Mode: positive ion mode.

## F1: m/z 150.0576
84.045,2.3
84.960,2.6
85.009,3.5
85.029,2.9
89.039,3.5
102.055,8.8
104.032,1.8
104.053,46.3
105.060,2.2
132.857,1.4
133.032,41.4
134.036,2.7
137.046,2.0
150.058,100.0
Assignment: The ion is C5H12NO2S+. Eluted at 0.5 min.
Fragment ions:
- m/z 84.045 C4H6NO+
- m/z 85.009 C4H5S+
- m/z 85.029 C4H5O2+
- m/z 102.055 C4H8NO2+
- m/z 104.053 C4H10NS+
- m/z 133.032 C5H9O2S+
- m/z 150.058 C5H12NO2S+ (precursor)

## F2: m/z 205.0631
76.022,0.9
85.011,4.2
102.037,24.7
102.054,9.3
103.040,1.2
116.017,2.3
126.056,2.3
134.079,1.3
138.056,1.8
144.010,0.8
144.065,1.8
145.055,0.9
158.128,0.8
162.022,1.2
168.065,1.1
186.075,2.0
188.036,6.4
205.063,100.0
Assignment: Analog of Cys-gly (NC(CS)C(O)=NCC(=O)O); mass difference +26.0157, +C2H2. Ion C7H13N2O3S+, neutral C7H12N2O3S. The formula is firmer than the structure. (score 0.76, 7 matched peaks). Eluted at 0.6 min.
Fragment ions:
- m/z 76.022 C2H6NS+
- m/z 85.011 C4H5S+
- m/z 102.037 C4H8NS+
- m/z 102.054 C4H8NO2+
- m/z 116.017 C4H6NOS+
- m/z 144.010 C5H6NO2S+
- m/z 162.022 C5H8NO3S+
- m/z 188.036 C7H10NO3S+
- m/z 205.063 C7H13N2O3S+ (precursor)

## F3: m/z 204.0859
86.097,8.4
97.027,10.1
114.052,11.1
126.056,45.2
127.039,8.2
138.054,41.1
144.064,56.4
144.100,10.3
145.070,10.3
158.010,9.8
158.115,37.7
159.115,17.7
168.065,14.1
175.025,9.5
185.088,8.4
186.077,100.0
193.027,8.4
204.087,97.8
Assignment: The ion is C8H14NO5+. Eluted at 0.7 min.
Fragment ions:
- m/z 86.097 C5H12N+
- m/z 97.027 C5H5O2+
- m/z 126.056 C6H8NO2+
- m/z 127.039 C6H7O3+
- m/z 138.054 C7H8NO2+
- m/z 144.064 C6H10NO3+
- m/z 168.065 C8H10NO3+
- m/z 186.077 C8H12NO4+
- m/z 204.087 C8H14NO5+ (precursor)
Possible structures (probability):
- N-acetylglucosamine, CC(=O)NC1C(O)OC(CO)C(O)C1O as [M+H-H2O]+: 0.07
- N-Acetyl-D-Mannosamine, CC(=O)NC(C=O)C(O)C(O)C(O)CO as [M+H-H2O]+: 0.05
- N-[(3S,4R,5S,6S)-6-formyl-4,5-dihydroxyoxan-3-yl]acetamide, CC(=O)NC1COC(C=O)C(O)C1O as [M+H]+: 0.03
- other: 0.85

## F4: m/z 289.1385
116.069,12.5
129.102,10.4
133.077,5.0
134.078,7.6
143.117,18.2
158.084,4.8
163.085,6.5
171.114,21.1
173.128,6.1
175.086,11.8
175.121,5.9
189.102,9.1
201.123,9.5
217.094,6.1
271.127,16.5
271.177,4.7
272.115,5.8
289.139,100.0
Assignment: Ion formula probably C12H21N2O6+. Eluted at 0.8 min.
Fragment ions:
- m/z 116.069 C5H10NO2+
- m/z 129.102 C6H13N2O+
- m/z 143.117 C7H15N2O+
- m/z 171.114 C8H15N2O2+
- m/z 173.128 C8H17N2O2+
- m/z 175.086 C10H11N2O+
- m/z 189.102 C11H13N2O+
- m/z 201.123 C9H17N2O3+
- m/z 271.127 C12H19N2O5+
- m/z 289.139 C12H21N2O6+ (precursor)

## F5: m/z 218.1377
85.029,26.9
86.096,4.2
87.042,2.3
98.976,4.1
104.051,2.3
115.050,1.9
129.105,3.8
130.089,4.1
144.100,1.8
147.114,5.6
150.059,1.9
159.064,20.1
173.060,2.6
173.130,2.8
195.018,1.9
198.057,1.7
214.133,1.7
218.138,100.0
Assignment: The ion is C10H20NO4+. Eluted at 0.8 min.
Fragment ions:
- m/z 85.029 C4H5O2+
- m/z 86.096 C5H12N+
- m/z 159.064 C7H11O4+
- m/z 218.138 C10H20NO4+ (precursor)

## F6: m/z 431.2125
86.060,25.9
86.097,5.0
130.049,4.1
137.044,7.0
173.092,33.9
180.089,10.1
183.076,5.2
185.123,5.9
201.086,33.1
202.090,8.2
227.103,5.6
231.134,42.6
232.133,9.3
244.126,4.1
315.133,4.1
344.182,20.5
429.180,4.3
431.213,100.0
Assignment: C18H31N4O8+; most likely C18H30N4O8 as [M+H]+. No structure assigned. Eluted at 1.4 min.
Fragment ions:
- m/z 86.060 C4H8NO+
- m/z 86.097 C5H12N+
- m/z 137.044 C4H9O5+
- m/z 173.092 C7H13N2O3+
- m/z 183.076 C8H11N2O3+
- m/z 201.086 C8H13N2O4+
- m/z 227.103 C10H15N2O4+
- m/z 231.134 C10H19N2O4+
- m/z 232.133 C14H18NO2+
- m/z 315.133 C17H19N2O4+
- m/z 344.182 C15H26N3O6+
- m/z 431.213 C18H31N4O8+ (precursor)
Possible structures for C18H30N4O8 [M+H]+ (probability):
- CC(C)C(NC(=O)C1CC(O)CN1C(=O)C1CC(O)CN1C(=O)C(N)CO)C(=O)O (in silico): 0.20
- other: 0.80

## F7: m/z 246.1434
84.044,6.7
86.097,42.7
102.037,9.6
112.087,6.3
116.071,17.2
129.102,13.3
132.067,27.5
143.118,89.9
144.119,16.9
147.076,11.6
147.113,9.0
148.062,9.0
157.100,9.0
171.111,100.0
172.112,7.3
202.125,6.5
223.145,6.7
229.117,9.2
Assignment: Ion formula probably C10H20N3O4+. Eluted at 1.5 min.
Fragment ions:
- m/z 84.044 C4H6NO+
- m/z 86.097 C5H12N+
- m/z 112.087 C5H10N3+
- m/z 116.071 C5H10NO2+
- m/z 129.102 C6H13N2O+
- m/z 143.118 C7H15N2O+
- m/z 147.076 C5H11N2O3+
- m/z 147.113 C6H15N2O2+
- m/z 171.111 C8H15N2O2+
- m/z 229.117 C10H17N2O4+
Possible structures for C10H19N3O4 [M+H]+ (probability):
- Gly-Leu-Gly, CC(C)CC(NC(=O)CN)C(=O)NCC(=O)O: 0.39
- other: 0.61

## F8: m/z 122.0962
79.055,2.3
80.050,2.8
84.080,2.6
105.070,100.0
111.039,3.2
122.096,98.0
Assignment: The ion is C8H12N+. Eluted at 1.6 min.
Fragment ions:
- m/z 105.070 C8H9+
- m/z 122.096 C8H12N+ (precursor)

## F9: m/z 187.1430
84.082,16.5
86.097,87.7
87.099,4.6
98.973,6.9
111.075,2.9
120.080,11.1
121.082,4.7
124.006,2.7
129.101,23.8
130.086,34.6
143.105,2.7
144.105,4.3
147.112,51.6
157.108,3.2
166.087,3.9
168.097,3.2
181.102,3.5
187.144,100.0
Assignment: The ion is C9H19N2O2+. Eluted at 1.7 min.
Fragment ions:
- m/z 84.082 C5H10N+
- m/z 86.097 C5H12N+
- m/z 120.080 C8H10N+
- m/z 129.101 C6H13N2O+
- m/z 130.086 C6H12NO2+
- m/z 147.112 C6H15N2O2+
- m/z 187.144 C9H19N2O2+ (precursor)

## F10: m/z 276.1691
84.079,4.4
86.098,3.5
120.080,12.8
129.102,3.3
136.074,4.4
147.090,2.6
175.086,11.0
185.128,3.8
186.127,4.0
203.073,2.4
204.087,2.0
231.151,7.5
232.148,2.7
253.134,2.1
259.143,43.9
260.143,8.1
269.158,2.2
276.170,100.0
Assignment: The ion is C15H22N3O2+. Eluted at 1.8 min.
Fragment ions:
- m/z 84.079 C5H10N+
- m/z 120.080 C8H10N+
- m/z 129.102 C6H13N2O+
- m/z 136.074 C8H10NO+
- m/z 147.090 C9H11N2+
- m/z 175.086 C10H11N2O+
- m/z 185.128 C9H17N2O2+
- m/z 186.127 C13H16N+
- m/z 259.143 C15H19N2O2+
- m/z 276.170 C15H22N3O2+ (precursor)
Possible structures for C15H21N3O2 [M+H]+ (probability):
- 3-(4-aminobutyl)-6-benzylpiperazine-2,5-dione, NCCCCC1NC(=O)C(Cc2ccccc2)NC1=O: 0.41
- other: 0.59

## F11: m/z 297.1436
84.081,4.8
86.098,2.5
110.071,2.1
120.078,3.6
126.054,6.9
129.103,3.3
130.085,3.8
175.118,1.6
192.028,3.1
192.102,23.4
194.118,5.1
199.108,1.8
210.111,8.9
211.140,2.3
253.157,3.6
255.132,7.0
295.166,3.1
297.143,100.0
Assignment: C14H21N2O5+; most likely C14H20N2O5 as [M+H]+. No structure assigned. Eluted at 1.8 min.
Fragment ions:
- m/z 84.081 C5H10N+
- m/z 86.098 C5H12N+
- m/z 126.054 C6H8NO2+
- m/z 129.103 C6H13N2O+
- m/z 192.102 C11H14NO2+
- m/z 194.118 C11H16NO2+
- m/z 199.108 C9H15N2O3+
- m/z 210.111 C11H16NO3+
- m/z 255.132 C12H19N2O4+
- m/z 297.143 C14H21N2O5+ (precursor)
Possible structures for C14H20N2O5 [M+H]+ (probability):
- CC(=O)NC(CCCCn1cc(O)c(=O)cc1C)C(=O)O (in silico): 0.09
- CC(=O)NC(CCCCn1ccc(=O)c(O)c1C)C(=O)O (in silico): 0.05
- other: 0.86

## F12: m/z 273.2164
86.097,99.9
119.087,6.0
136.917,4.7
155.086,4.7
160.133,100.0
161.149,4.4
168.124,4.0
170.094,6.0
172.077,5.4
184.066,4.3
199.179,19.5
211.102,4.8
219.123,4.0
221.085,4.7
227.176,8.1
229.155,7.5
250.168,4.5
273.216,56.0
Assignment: C14H29N2O3+; most likely C14H28N2O3 as [M+H]+. No structure assigned. Eluted at 3.6 min.
Fragment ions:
- m/z 86.097 C5H12N+
- m/z 119.087 C9H11+
- m/z 160.133 C8H18NO2+
- m/z 199.179 C11H23N2O+
- m/z 227.176 C12H23N2O2+
- m/z 229.155 C11H21N2O3+
- m/z 273.216 C14H29N2O3+ (precursor)

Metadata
Organism or sample type: Mus musculus
Mass spectrometer: maXis
Preparation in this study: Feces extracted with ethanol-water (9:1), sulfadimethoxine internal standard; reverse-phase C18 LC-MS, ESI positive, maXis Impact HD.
This injection: extract: ethanol-water (9:1); health: NASH, obesity; treatment: high-fat diet; method: reverse phase C18, ESI positive, maXis Impact HD; genotype: wild type; antibiotics: none; time: 6 months; strain: C57Bl/6; material: feces
Title: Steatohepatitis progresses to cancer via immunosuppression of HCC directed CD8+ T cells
